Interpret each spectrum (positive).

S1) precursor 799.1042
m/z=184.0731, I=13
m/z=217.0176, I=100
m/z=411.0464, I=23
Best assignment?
No confident match or formula. It comes off at 1040 s.

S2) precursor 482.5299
m/z=57.0707, I=36 C4H9+
m/z=58.0659, I=28 C3H8N+
m/z=71.0862, I=41 C5H11+
m/z=83.0861, I=20 C6H11+
m/z=85.1016, I=29 C6H13+
m/z=92.0212, I=15
m/z=118.1229, I=17 C6H16NO+
m/z=160.1694, I=12 C9H22NO+
m/z=282.3154, I=76 C19H40N+
m/z=286.3103, I=27 C18H40NO+
m/z=300.3260, I=100 C19H42NO+
m/z=312.3616, I=14
m/z=328.3569, I=14
m/z=482.5292, I=88 C32H68NO+ precursor
Annotation?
The ion is C32H68NO+. Confidence 0.94. It comes off at 1127 s.

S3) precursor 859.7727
m/z=67.0549, I=45 C5H7+
m/z=69.0706, I=42 C5H9+
m/z=71.0863, I=33 C5H11+
m/z=81.0705, I=58 C6H9+
m/z=83.0860, I=44 C6H11+
m/z=85.1017, I=20 C6H13+
m/z=93.0702, I=17 C7H9+
m/z=95.0860, I=60 C7H11+
m/z=97.1016, I=29 C7H13+
m/z=109.1014, I=31 C8H13+
m/z=121.1012, I=17 C9H13+
m/z=577.5190, I=100 C37H69O4+
m/z=603.5338, I=55
m/z=859.7709, I=39 C55H103O6+ precursor
Identity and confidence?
C55H103O6+; most likely C55H102O6 as [M+H]+. No structure assigned. Confidence 0.99. It comes off at 1134 s.

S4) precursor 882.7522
m/z=67.0550, I=69 C5H7+
m/z=69.0705, I=35 C5H9+
m/z=71.0860, I=31 C5H11+
m/z=81.0705, I=100 C6H9+
m/z=83.0861, I=36 C6H11+
m/z=91.0547, I=40 C7H7+
m/z=92.0243, I=31
m/z=93.0703, I=45 C7H9+
m/z=95.0859, I=94 C7H11+
m/z=105.0702, I=30 C8H9+
m/z=109.1016, I=41 C8H13+
m/z=121.1012, I=33 C9H13+
m/z=123.1170, I=32 C9H15+
m/z=561.4886, I=82 C36H65O4+
What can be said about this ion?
Ion formula probably C56H100NO6+. It comes off at 1083 s.

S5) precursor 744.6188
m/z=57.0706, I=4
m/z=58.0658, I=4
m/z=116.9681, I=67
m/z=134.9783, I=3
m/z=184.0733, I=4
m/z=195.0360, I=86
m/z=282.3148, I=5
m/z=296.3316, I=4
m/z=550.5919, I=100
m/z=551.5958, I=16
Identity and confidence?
No annotation. It comes off at 1120 s.

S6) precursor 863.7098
m/z=67.0549, I=13 C5H7+
m/z=69.0706, I=7 C5H9+
m/z=71.0862, I=5 C5H11+
m/z=81.0705, I=19 C6H9+
m/z=83.0861, I=7 C6H11+
m/z=93.0703, I=5 C7H9+
m/z=95.0860, I=18 C7H11+
m/z=100.1125, I=10
m/z=109.1014, I=7 C8H13+
m/z=123.1168, I=5 C9H15+
m/z=561.4847, I=7
m/z=575.5015, I=5 C35H68NaO4+
m/z=583.4685, I=8
m/z=863.7087, I=100 C54H96NaO6+ precursor
Identity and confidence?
Ion formula probably C54H96NaO6+. It comes off at 1088 s.

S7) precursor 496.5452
m/z=57.0707, I=61 C4H9+
m/z=69.0706, I=27 C5H9+
m/z=71.0862, I=68 C5H11+
m/z=83.0859, I=16 C6H11+
m/z=85.1017, I=35 C6H13+
m/z=101.0600, I=18
m/z=111.0437, I=12
m/z=129.0547, I=16
m/z=147.0654, I=10
m/z=284.3309, I=23 C19H42N+
m/z=300.3259, I=36 C19H42NO+
m/z=366.4077, I=13
m/z=384.4190, I=12
m/z=496.5454, I=100 C33H70NO+ precursor
What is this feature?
The ion is C33H70NO+. Confidence 0.91. It comes off at 1131 s.

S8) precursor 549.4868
m/z=57.0707, I=23 C4H9+
m/z=67.0550, I=23 C5H7+
m/z=69.0706, I=29 C5H9+
m/z=71.0862, I=23 C5H11+
m/z=81.0704, I=39 C6H9+
m/z=83.0861, I=22 C6H11+
m/z=85.1016, I=15 C6H13+
m/z=92.0194, I=12
m/z=95.0861, I=40 C7H11+
m/z=97.1016, I=17 C7H13+
m/z=109.1013, I=17 C8H13+
m/z=135.1169, I=12 C10H15+
m/z=264.2684, I=22
m/z=549.4860, I=100 C35H65O4+ precursor
Which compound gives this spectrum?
C35H65O4+; most likely C35H66O5 as [M+H-H2O]+. No structure assigned. Confidence 0.94. It comes off at 1097 s.

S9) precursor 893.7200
m/z=67.0549, I=13 C5H7+
m/z=69.0706, I=9 C5H9+
m/z=81.0705, I=18 C6H9+
m/z=83.0859, I=6 C6H11+
m/z=93.0704, I=6 C7H9+
m/z=95.0859, I=17 C7H11+
m/z=109.1014, I=7 C8H13+
m/z=116.9682, I=8
m/z=195.0364, I=9
m/z=317.2074, I=7
m/z=319.2242, I=18 C18H32NaO3+
m/z=613.4793, I=11
m/z=637.4794, I=17
m/z=893.7188, I=100 C55H98NaO7+ precursor
Which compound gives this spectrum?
Ion formula probably C55H98NaO7+. It comes off at 1037 s.

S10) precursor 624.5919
m/z=57.0707, I=11 C4H9+
m/z=58.0659, I=31 C3H8N+
m/z=60.0452, I=14 C2H6NO+
m/z=69.0705, I=17 C5H9+
m/z=71.0862, I=9 C5H11+
m/z=83.0862, I=13 C6H11+
m/z=95.0859, I=8 C7H11+
m/z=97.1016, I=11 C7H13+
m/z=268.3000, I=11 C18H38N+
m/z=280.2994, I=10
m/z=282.3152, I=27
m/z=324.3261, I=10 C21H42NO+
m/z=548.5762, I=26 C37H74NO+
m/z=624.5905, I=100 C39H78NO4+ precursor
What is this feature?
The ion is C39H78NO4+. Confidence 0.96. It comes off at 1039 s.

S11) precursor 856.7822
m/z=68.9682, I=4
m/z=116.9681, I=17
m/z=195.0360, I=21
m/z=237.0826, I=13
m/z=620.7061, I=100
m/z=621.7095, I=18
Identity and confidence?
No confident match or formula. It comes off at 1049 s.

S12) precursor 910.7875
m/z=67.0549, I=66 C5H7+
m/z=69.0706, I=34 C5H9+
m/z=79.0548, I=30 C6H7+
m/z=81.0704, I=70 C6H9+
m/z=91.0546, I=42 C7H7+
m/z=93.0702, I=37 C7H9+
m/z=95.0859, I=69 C7H11+
m/z=105.0703, I=34 C8H9+
m/z=109.1015, I=33 C8H13+
m/z=119.0856, I=34 C9H11+
m/z=264.2685, I=58 C18H34N+
m/z=589.5190, I=100 C38H69O4+
m/z=612.5121, I=74 C40H68O4+•
m/z=613.5189, I=39 C40H69O4+
Best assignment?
The ion is C58H104NO6+. Likely class: Glycerolipids. Confidence 0.95. It comes off at 1103 s.

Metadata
Species: Homo sapiens
Mass spectrometer: Q-Exactive MS
Study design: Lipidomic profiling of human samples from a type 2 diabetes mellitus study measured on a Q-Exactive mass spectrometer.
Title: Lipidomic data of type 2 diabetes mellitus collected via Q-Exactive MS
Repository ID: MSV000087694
